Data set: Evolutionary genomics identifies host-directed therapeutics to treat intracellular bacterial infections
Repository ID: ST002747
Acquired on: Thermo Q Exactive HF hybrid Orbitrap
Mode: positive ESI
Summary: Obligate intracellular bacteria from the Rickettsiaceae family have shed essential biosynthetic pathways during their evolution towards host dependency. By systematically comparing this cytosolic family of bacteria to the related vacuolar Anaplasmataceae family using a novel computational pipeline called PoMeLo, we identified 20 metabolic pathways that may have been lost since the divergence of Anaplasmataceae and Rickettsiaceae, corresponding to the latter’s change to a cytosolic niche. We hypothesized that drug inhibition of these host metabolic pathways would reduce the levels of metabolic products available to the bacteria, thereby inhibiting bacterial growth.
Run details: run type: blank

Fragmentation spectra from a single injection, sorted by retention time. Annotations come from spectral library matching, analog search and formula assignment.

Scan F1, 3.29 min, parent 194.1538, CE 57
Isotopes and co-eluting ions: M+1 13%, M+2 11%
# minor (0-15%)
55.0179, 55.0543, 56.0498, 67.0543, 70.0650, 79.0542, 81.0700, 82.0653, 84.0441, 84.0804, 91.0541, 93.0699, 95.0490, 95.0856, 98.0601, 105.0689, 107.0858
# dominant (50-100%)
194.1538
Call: Likely formula C12H19NO ([M+H]+, ion C12H20NO+).
Possible structures for C12H19NO [M+H]+ (probability): 15% 1-azatricyclo[7.3.1.05,13]tridecan-2-one, O=C1CCC2CCCC3CCCN1C32; 6% 4-methyl-9-azatricyclo[7.3.0.03,5]dodecan-8-one, CC1C2CCC(=O)N3CCCC3CC12; 5% C=CCC1CCCC(=O)N2CCCC12; 74% other
Peak assignments: 194.1538 C12H20NO+ (precursor); 107.0858 C8H11+ loss of C4H9NO; 105.0689 C8H9+ loss of C4H11NO; 98.0601 C5H8NO+ loss of C7H12; 95.0856 C7H11+ loss of C5H9NO; 95.0490 C6H7O+ loss of C6H13N; 93.0699 C7H9+; 91.0541 C7H7+; 84.0804 C5H10N+; 84.0441 C4H6NO+; 82.0653 C5H8N+; 81.0700 C6H9+; 79.0542 C6H7+; 70.0650 C4H8N+; 67.0543 C5H7+; 56.0498 C3H6N+; 55.0543 C4H7+; 55.0179 C3H3O+

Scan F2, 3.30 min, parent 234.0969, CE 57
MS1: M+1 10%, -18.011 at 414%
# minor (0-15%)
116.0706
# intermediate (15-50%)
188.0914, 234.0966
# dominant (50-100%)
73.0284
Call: Ion formula C9H16NO6+; adduct and structure open. Likely class: Carboxylic acids and derivatives.
Possible structures for C9H15NO6 [M+H]+ (probability): 42% 2-[bis(2-formyloxyethyl)amino]ethyl formate, O=COCCN(CCOC=O)CCOC=O; 5% 3-[bis(2-formyloxyethyl)amino]propanoic acid, O=COCCN(CCOC=O)CCC(=O)O; 4% 3-[bis(2-carboxyethyl)amino]propanoic acid, O=C(O)CCN(CCC(=O)O)CCC(=O)O; 49% other
Peak assignments: 234.0966 C9H16NO6+ (precursor); 188.0914 C8H14NO4+ loss of CH2O2; 73.0284 C3H5O2+

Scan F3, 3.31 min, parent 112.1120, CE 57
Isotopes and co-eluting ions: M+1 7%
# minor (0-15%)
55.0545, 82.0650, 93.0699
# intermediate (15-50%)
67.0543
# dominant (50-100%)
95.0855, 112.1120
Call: Ion formula C7H14N+; adduct and structure open.
Peak assignments: 112.1120 C7H14N+ (precursor); 95.0855 C7H11+ loss of NH3; 67.0543 C5H7+ loss of C2H7N; 55.0545 C4H7+ loss of C3H7N

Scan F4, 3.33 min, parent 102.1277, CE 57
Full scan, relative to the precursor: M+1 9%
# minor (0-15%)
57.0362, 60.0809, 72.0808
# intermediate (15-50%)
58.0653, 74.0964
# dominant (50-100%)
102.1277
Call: Ion formula C6H16N+; adduct and structure open. Likely class: Organonitrogen compounds.
Peak assignments: 102.1277 C6H16N+ (precursor); 74.0964 C4H12N+ loss of C2H4; 72.0808 C4H10N+ loss of C2H6; 60.0809 C3H10N+ loss of C3H6; 58.0653 C3H8N+ loss of C3H8

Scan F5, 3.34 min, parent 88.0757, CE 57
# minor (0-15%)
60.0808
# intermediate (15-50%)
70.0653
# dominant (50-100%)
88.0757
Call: Likely formula C4H9NO ([M+H]+, ion C4H10NO+).
Possible structures for C4H9NO [M+H]+ (probability): 8% Isobutyramide, CC(C)C(N)=O; 5% 2-(1-Aziridinyl)ethanol, OCCN1CC1; 3% pyrrolidin-3-ol, OC1CCNC1; 84% other
Peak assignments: 88.0757 C4H10NO+ (precursor); 70.0653 C4H8N+ loss of H2O; 60.0808 C3H10N+ loss of CO

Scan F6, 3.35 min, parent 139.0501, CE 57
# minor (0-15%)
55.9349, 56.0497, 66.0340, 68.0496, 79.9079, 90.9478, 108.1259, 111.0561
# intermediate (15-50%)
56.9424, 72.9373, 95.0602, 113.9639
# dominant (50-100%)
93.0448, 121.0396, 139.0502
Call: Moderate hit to Urocanic acid, O=C(O)C=Cc1c[nH]cn1; C6H6N2O2 as [M+H]+. The formula is firmer than the structure. Class: Organoheterocyclic compounds > Azoles.
Peak assignments: 139.0502 C6H7N2O2+ (precursor); 121.0396 C6H5N2O+ loss of H2O; 95.0602 C5H7N2+ loss of CO2; 93.0448 C5H5N2+ loss of CH2O2; 68.0496 C4H6N+ loss of C2HNO2; 66.0340 C4H4N+ loss of C2H3NO2

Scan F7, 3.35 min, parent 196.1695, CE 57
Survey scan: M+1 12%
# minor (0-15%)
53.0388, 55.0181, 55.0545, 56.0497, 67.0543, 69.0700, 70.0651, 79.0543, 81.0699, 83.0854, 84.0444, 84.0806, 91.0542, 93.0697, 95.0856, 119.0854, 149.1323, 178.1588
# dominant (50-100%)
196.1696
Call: Ion formula C12H22NO+; adduct and structure open.
Peak assignments: 196.1696 C12H22NO+ (precursor); 178.1588 C12H20N+ loss of H2O; 149.1323 C11H17+ loss of CH5NO; 119.0854 C9H11+ loss of C3H11NO; 95.0856 C7H11+; 93.0697 C7H9+; 91.0542 C7H7+; 84.0806 C5H10N+; 84.0444 C4H6NO+; 83.0854 C6H11+; 81.0699 C6H9+; 79.0543 C6H7+; 70.0651 C4H8N+; 69.0700 C5H9+; 67.0543 C5H7+; 56.0497 C3H6N+; 55.0545 C4H7+; 55.0181 C3H3O+; 53.0388 C4H5+

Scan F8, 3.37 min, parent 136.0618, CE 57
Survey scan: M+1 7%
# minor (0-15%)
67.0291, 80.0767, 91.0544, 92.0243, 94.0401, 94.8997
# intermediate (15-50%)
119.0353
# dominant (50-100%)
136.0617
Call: Ion formula C5H6N5+; adduct and structure open. Likely class: Imidazopyrimidines.
Peak assignments: 136.0617 C5H6N5+ (precursor); 119.0353 C5H3N4+ loss of NH3; 94.0401 C4H4N3+ loss of CH2N2; 92.0243 C4H2N3+ loss of CH4N2; 67.0291 C3H3N2+ loss of C2H3N3
